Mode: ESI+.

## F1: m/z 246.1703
86.0973 (999, C5H12N+), 200.1649 (413, C11H22NO2+), 132.1024 (368, C6H14NO2+), 101.0241 (87, C4H5O3+), 117.0550 (86, C5H9O3+), 115.0758 (72, C6H11O2+), 201.1683 (58), 87.1005 (54), 120.0812 (53, C8H10N+), 129.0551 (48, C6H9O3+)
-> Ion formula C12H24NO4+; adduct and structure open. Class: Carboxylic acids and derivatives. (p = 1.00). Observed at 6.9 min.

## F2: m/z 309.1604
144.0812 (999, C10H10N+), 203.1183 (602, C12H15N2O+), 107.0498 (439, C7H7O+), 250.1229 (150, C17H16NO+), 115.0758 (149, C6H11O2+), 145.0848 (113), 101.0605 (98, C5H9O2+), 105.0706 (92, C8H9+), 73.0658 (91, C4H9O+), 204.1218 (88)
-> C19H21N2O2+; most likely C19H20N2O2 as [M+H]+. No structure assigned. (p = 0.98). Observed at 7.0 min.

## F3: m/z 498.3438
335.2372 (999, C24H31O+), 445.2950 (593, C27H41O5+), 353.2477 (420, C24H33O2+), 336.2409 (292), 427.2844 (291, C27H39O4+), 317.2271 (256), 371.2580 (207, C24H35O3+), 446.2987 (188), 354.2509 (126), 253.1585 (97, C18H21O+)
-> C27H48NO7+; most likely C27H44O7 as [M+NH4]+. No structure assigned. Class: Steroids and steroid derivatives. (p = 0.93). Observed at 7.0 min.
Structure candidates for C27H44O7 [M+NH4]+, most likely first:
CC(CCC(=O)OCC(O)CO)C1CCC2C3C(=O)CC4CC(O)CCC4(C)C3CC(O)C12C (in silico): 0.20
not listed: 0.80

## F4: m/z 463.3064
335.2372 (999, C24H31O+), 317.2268 (490, C24H29+), 353.2477 (490, C24H33O2+), 336.2405 (270), 227.1432 (196, C16H19O+), 129.0552 (196), 445.2952 (188, C27H41O5+), 427.2844 (165, C27H39O4+), 253.1589 (164, C18H21O+), 354.2512 (152)
-> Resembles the [M+H]+ spectrum of a known compound (CC(CCC(=O)OCCCO)C1CCC2C3C(=O)CC4CC(O)CCC4(C)C3CC(O)C12C, m/z 465.3211); the precursor differs by -H2. Likely C27H42O6, observed as [M+H]+. Treat the relationship as a lead only. Observed at 7.0 min.

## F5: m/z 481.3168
335.2373 (999, C24H31O+), 353.2478 (562, C24H33O2+), 317.2268 (454, C24H29+), 445.2952 (322, C27H41O5+), 336.2408 (273), 427.2844 (230, C27H39O4+), 253.1586 (185, C18H21O+), 354.2510 (170), 115.0758 (166, C6H11O2+), 227.1433 (154, C16H19O+)
-> C27H45O7+; most likely C27H44O7 as [M+H]+. No structure assigned. Class: Steroids and steroid derivatives. (p = 0.97). Observed at 7.0 min.

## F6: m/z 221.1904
135.1173 (999, C10H15+), 203.1798 (368, C15H23+), 107.0498 (340, C7H7O+), 69.0709 (236, C5H9+), 123.1173 (212, C9H15+), 205.1590 (197, C14H21O+), 121.0289 (173), 219.1746 (172), 119.0860 (171, C9H11+), 133.1017 (169, C10H13+)
-> Ion formula C15H25O+; adduct and structure open. (p = 1.00). Observed at 7.0 min.

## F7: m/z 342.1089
213.0662 (999, C12H9N2O2+), 296.1033 (985, C16H14N3O3+), 342.1086 (578, C17H16N3O5+ precursor), 185.0713 (476, C11H9N2O+), 324.0980 (277, C17H14N3O4+), 300.0668 (216), 297.1063 (204), 105.0705 (189, C8H9+), 111.0446 (186, C6H7O2+), 325.0697 (180)
-> Formula only (level 4): C17H15N3O5, [M+H]+. Observed at 7.0 min.

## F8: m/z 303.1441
115.0758 (999, C6H11O2+), 101.0605 (713, C5H9O2+), 117.0551 (640, C5H9O3+), 71.0866 (606, C5H11+), 73.0658 (367, C4H9O+), 143.0707 (343), 89.0242 (322, C3H5O3+), 233.0655 (258, C9H13O7+), 145.0499 (251, C6H9O4+), 57.0346 (223, C3H5O+)
-> Ion formula probably C14H23O7+. This ion alone may not settle the call. (p = 0.69). Observed at 7.0 min.

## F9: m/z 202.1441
76.0403 (999, C2H6NO2+), 200.2376 (686), 127.1123 (430, C8H15O+), 57.0710 (421, C4H9+), 129.0551 (155, C6H9O3+), 101.0241 (149, C4H5O3+), 109.1017 (108, C8H13+), 73.0658 (74, C4H9O+), 101.0604 (51, C5H9O2+), 161.1326 (44)
-> C10H20NO3+; most likely C10H19NO3 as [M+H]+. No structure assigned. (p = 1.00). Observed at 7.0 min.

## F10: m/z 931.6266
412.2846 (999, C26H38NO3+), 337.2527 (415, C24H33O+), 413.2879 (285), 430.2953 (153, C26H40NO4+), 319.2422 (132, C24H31+), 338.2561 (107), 158.0813 (48, C7H12NO3+), 76.0403 (46, C2H6NO2+), 431.2984 (45), 227.1432 (43, C16H19O+)
-> Ion formula C52H87N2O12+; adduct and structure open. Class: Steroids and steroid derivatives. (p = 1.00). Observed at 7.2 min.
Structure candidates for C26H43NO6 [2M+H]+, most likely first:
glycocholic acid, CC(CCC(=O)NCC(=O)O)C1CCC2C3C(O)CC4CC(O)CCC4(C)C3CC(O)C12C: 0.30
not listed: 0.70

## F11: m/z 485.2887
412.2845 (999, C23H40O6+•), 413.2880 (605), 337.2526 (433), 430.2951 (227), 338.2559 (194), 431.2986 (137), 319.2422 (123), 414.2903 (120), 175.1233 (114), 320.2462 (57)
-> Ion formula C27H42NaO6+; adduct and structure open. This ion alone may not settle the call. (p = 0.91). Observed at 7.2 min.

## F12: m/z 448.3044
337.2528 (999, C24H33O+), 412.2847 (846, C26H38NO3+), 319.2423 (557, C24H31+), 76.0403 (369, C2H6NO2+), 227.1433 (317, C16H19O+), 413.2882 (290), 158.0814 (284, C7H12NO3+ (piece *C(C)CCC(=O)NCC(=O)O)), 338.2560 (274), 209.1328 (262, C16H17+), 213.1641 (232, C16H21+)
-> [M+H-H2O]+, C26H43NO6, C1CC2C3C(O)CC4CC(O)CCC4(C)C3CC(O)C2(C)C1C(C)CCC(=O)NCC(=O)O, glycocholic acid [level 2]. Observed at 7.3 min.

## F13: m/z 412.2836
337.2528 (999, C24H33O+), 412.2851 (622, C26H38NO3+ precursor), 319.2421 (593, C24H31+), 76.0403 (491, C2H6NO2+), 227.1436 (350, C16H19O+), 158.0813 (336, C7H12NO3+), 209.1331 (295, C16H17+), 213.1637 (250, C16H21+), 338.2568 (242), 227.1798 (214, C17H23+)
-> Ion formula C26H38NO3+; adduct and structure open. Class: Steroids and steroid derivatives. May be an in-source fragment. (p = 0.99). Observed at 7.3 min.

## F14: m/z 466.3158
412.2847 (999, C26H38NO3+), 337.2528 (829, C24H33O+), 319.2423 (417, C24H31+), 413.2880 (301), 76.0403 (234, C2H6NO2+), 338.2559 (223), 227.1433 (223, C16H19O+), 158.0813 (202, C7H12NO3+), 209.1329 (185, C16H17+), 213.1641 (140, C16H21+)
-> [M+H]+ of C26H43NO6. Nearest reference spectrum glycocholic acid, CC(CCC(=O)NCC(=O)O)C1CCC2C3C(O)CC4CC(O)CCC4(C)C3CC(O)C12C; the fit is partial, so an isomer is as likely. Observed at 7.3 min.

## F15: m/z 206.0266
121.0289 (999, C7H5O2+), 129.9962 (619, C4H4NO2S+), 206.0272 (502, C10H8NO2S+ precursor), 86.0066 (139, C3H4NS+), 122.0320 (84), 111.9855 (59, C4H2NOS+), 130.9998 (30), 107.0497 (29)
-> Ion formula C10H8NO2S+; adduct and structure open. Class: Organooxygen compounds. (p = 0.98). Observed at 7.3 min.

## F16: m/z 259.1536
241.1434 (999, C13H21O4+), 169.0860 (554, C9H13O3+), 69.0709 (498, C5H9+), 71.0865 (323, C5H11+), 171.0653 (188, C8H11O4+), 242.1466 (170), 73.0658 (110, C4H9O+), 143.0706 (95), 115.0393 (81, C5H7O3+), 99.0084 (72, C4H3O3+)
-> C13H23O5+; most likely C13H22O5 as [M+H]+. No structure assigned. (p = 0.89). Observed at 7.3 min.

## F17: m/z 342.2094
203.1800 (999, C15H23+), 149.1328 (545, C11H17+), 135.1174 (406, C10H15+), 161.1327 (376, C12H17+), 105.0706 (370, C8H9+), 121.1016 (340, C9H13+), 95.0864 (313, C7H11+), 109.1018 (296, C8H13+), 119.0861 (277, C9H11+), 107.0861 (265, C8H11+)
-> Ion formula probably C18H32NO3S+. (p = 0.72). Observed at 7.3 min.

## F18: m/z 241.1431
69.0709 (999, C5H9+), 91.0551 (720, C7H7+), 145.0498 (673, C6H9O4+), 169.0861 (632, C9H13O3+), 101.0240 (535, C4H5O3+), 163.1481 (507, C12H19+), 71.0866 (490, C5H11+), 196.2065 (423), 135.1173 (396, C10H15+), 83.0500 (364, C5H7O+)
-> Ion formula C13H21O4+; adduct and structure open. This ion alone may not settle the call. (p = 0.92). Observed at 7.3 min.

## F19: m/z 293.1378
105.0705 (999, C8H9+), 275.1278 (252, C16H19O4+), 241.1434 (235), 219.1745 (176), 106.0739 (93), 143.0706 (87), 203.0706 (86, C12H11O3+), 71.0865 (78, C5H11+), 121.0288 (69, C7H5O2+), 220.0609 (68)
-> Ion formula probably C16H21O5+. (p = 0.72). Observed at 7.3 min.

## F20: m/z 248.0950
146.0273 (999, C5H8NO2S+), 192.0328 (205, C6H10NO4S+), 88.0401 (109, C3H6NO2+), 180.1021 (105, C10H14NO2+), 105.0341 (98, C7H5O+), 248.0949 (60, C10H18NO4S+ precursor), 147.0309 (60), 100.0222 (56, C4H6NS+), 105.0705 (53, C8H9+), 134.0968 (51, C9H12N+)
-> C10H18NO4S+; most likely C10H17NO4S as [M+H]+. No structure assigned. (p = 0.99). Observed at 7.4 min.

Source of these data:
Species: Fusarium fujikuroi
Acquired on: Q Exactive
Sample: medium: high-nitrogen ICI medium (60 mM NH4NO3); treatment: unconditioned medium control; material: culture extract
Dataset: Fusarium
